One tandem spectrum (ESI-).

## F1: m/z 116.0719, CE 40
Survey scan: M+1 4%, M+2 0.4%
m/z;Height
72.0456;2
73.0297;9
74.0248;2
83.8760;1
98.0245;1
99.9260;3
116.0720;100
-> The ion is C5H10NO2-. Class: Carboxylic acids and derivatives. RT 15.1 min.
Peaks:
72.0456 C3H6NO- loss of C2H4O
73.0297 C3H5O2- loss of C2H5N
74.0248 C2H4NO2- loss of C3H6
116.0720 precursor

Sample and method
Species: Mus musculus
Instrument: Thermo Q Exactive Plus Orbitrap
Study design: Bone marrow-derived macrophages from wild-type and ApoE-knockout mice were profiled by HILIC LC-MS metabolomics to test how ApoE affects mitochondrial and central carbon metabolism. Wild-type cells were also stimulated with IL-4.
Genotype: wild type
Treatment: IL-4
Dose: 20 ng/mL
Material: bone marrow-derived macrophages
Time: 16 hours
Project: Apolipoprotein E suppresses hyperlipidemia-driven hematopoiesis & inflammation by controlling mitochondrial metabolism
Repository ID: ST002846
